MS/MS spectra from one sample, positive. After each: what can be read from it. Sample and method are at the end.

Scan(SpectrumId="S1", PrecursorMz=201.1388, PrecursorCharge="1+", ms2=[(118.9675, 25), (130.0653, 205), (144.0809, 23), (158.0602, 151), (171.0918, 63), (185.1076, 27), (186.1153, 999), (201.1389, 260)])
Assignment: C13H17N2+; most likely C13H16N2 as [M+H]+. No structure assigned. CE 27.5.
Peaks:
130.0653: C9H8N+ loss of C4H9N
171.0918: C11H11N2+ loss of C2H6
186.1153: C12H14N2+•
201.1389: C13H17N2+ (precursor)

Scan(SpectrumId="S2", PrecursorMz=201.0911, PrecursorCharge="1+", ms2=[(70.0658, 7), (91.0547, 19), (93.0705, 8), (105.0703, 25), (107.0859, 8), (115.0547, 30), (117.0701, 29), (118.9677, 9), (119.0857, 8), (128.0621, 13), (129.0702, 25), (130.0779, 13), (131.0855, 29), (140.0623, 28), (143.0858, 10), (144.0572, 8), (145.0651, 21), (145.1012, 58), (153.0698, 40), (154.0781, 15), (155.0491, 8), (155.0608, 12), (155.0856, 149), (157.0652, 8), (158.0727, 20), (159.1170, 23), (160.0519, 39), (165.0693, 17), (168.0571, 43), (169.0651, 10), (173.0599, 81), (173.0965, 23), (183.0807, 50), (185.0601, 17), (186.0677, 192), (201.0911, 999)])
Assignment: Composition C13H13O2+; not identified further. CE 27.5.
Peaks:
91.0547: C7H7+
93.0705: C7H9+
105.0703: C8H9+ loss of C5H4O2
115.0547: C9H7+ loss of C4H6O2
117.0701: C9H9+ loss of C4H4O2
119.0857: C9H11+ loss of C4H2O2
129.0702: C10H9+ loss of C3H4O2
131.0855: C10H11+ loss of C3H2O2
140.0623: C11H8+•
143.0858: C11H11+ loss of C2H2O2
145.0651: C10H9O+ loss of C3H4O
145.1012: C11H13+ loss of C2O2
153.0698: C12H9+ loss of CH4O2
155.0491: C11H7O+ loss of C2H6O
155.0856: C12H11+ loss of CH2O2
157.0652: C11H9O+ loss of C2H4O
158.0727: C11H10O+•
160.0519: C10H8O2+•
165.0693: C13H9+ loss of 2 H2O
168.0571: C12H8O+•
169.0651: C12H9O+ loss of CH4O
173.0599: C11H9O2+ loss of C2H4
173.0965: C12H13O+ loss of CO
183.0807: C13H11O+ loss of H2O
185.0601: C12H9O2+ loss of CH4
186.0677: C12H10O2+•
201.0911: C13H13O2+ (precursor)

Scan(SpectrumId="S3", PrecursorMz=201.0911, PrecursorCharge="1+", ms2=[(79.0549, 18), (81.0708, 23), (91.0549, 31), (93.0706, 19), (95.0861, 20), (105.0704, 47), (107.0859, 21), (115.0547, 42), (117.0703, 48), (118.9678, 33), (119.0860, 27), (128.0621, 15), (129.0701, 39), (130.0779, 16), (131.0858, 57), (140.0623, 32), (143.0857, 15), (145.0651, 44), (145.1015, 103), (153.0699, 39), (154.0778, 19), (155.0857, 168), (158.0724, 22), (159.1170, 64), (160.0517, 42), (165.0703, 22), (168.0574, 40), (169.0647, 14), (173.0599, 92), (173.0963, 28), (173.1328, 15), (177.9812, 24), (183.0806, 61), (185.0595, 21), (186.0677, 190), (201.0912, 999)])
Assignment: Composition C13H13O2+; not identified further. CE 27.5.
Peaks:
79.0549: C6H7+
81.0708: C6H9+
91.0549: C7H7+
93.0706: C7H9+
105.0704: C8H9+ loss of C5H4O2
115.0547: C9H7+ loss of C4H6O2
117.0703: C9H9+ loss of C4H4O2
119.0860: C9H11+ loss of C4H2O2
129.0701: C10H9+ loss of C3H4O2
131.0858: C10H11+ loss of C3H2O2
140.0623: C11H8+•
143.0857: C11H11+ loss of C2H2O2
145.0651: C10H9O+ loss of C3H4O
145.1015: C11H13+ loss of C2O2
153.0699: C12H9+ loss of CH4O2
154.0778: C12H10+•
155.0857: C12H11+ loss of CH2O2
158.0724: C11H10O+•
160.0517: C10H8O2+•
165.0703: C13H9+ loss of 2 H2O
168.0574: C12H8O+•
169.0647: C12H9O+ loss of CH4O
173.0599: C11H9O2+ loss of C2H4
173.0963: C12H13O+ loss of CO
183.0806: C13H11O+ loss of H2O
185.0595: C12H9O2+ loss of CH4
186.0677: C12H10O2+•
201.0912: C13H13O2+ (precursor)

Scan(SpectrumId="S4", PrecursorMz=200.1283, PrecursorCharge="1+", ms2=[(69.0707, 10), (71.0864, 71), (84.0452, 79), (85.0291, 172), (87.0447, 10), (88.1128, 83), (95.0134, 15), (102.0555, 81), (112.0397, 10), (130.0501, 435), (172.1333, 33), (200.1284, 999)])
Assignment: Composition C10H18NO3+; not identified further. CE 27.5.
Peaks:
71.0864: C5H11+
84.0452: C4H6NO+
85.0291: C4H5O2+
88.1128: C5H14N+
102.0555: C4H8NO2+ loss of C6H10O
130.0501: C5H8NO3+ loss of C5H10
172.1333: C9H18NO2+ loss of CO
200.1284: C10H18NO3+ (precursor)

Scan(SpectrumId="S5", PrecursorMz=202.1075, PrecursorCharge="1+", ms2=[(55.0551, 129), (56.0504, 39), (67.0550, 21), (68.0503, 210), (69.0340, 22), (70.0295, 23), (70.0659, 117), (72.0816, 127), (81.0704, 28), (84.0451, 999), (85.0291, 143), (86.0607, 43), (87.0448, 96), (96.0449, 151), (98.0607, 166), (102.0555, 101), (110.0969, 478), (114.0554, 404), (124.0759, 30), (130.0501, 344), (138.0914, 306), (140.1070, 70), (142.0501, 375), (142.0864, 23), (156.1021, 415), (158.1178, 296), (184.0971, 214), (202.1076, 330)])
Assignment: C9H16NO4+; most likely C9H15NO4 as [M+H]+. No structure assigned. Class: Carboxylic acids and derivatives. CE 27.5.
Peaks:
55.0551: C4H7+
68.0503: C4H6N+
70.0659: C4H8N+
72.0816: C4H10N+
84.0451: C4H6NO+
85.0291: C4H5O2+
86.0607: C4H8NO+
87.0448: C4H7O2+
96.0449: C5H6NO+
98.0607: C5H8NO+
102.0555: C4H8NO2+
110.0969: C7H12N+ loss of C2H4O4
114.0554: C5H8NO2+ loss of C4H8O2
130.0501: C5H8NO3+ loss of C4H8O
138.0914: C8H12NO+ loss of CH2O2 + H2O
140.1070: C8H14NO+ loss of CH2O3
142.0501: C6H8NO3+ loss of C3H8O
156.1021: C8H14NO2+ loss of CH2O2
158.1178: C8H16NO2+ loss of CO2
184.0971: C9H14NO3+ loss of H2O
202.1076: C9H16NO4+ (precursor)
Ranked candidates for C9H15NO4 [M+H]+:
2-(but-3-enylamino)pentanedioic acid, C=CCCNC(CCC(=O)O)C(=O)O (28%)
something else (72%)

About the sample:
Study organism: Saraca dives
Instrument: Q Exactive
Title: Reference metabolome of Saraca dives, several tissues, redundant spectra removed
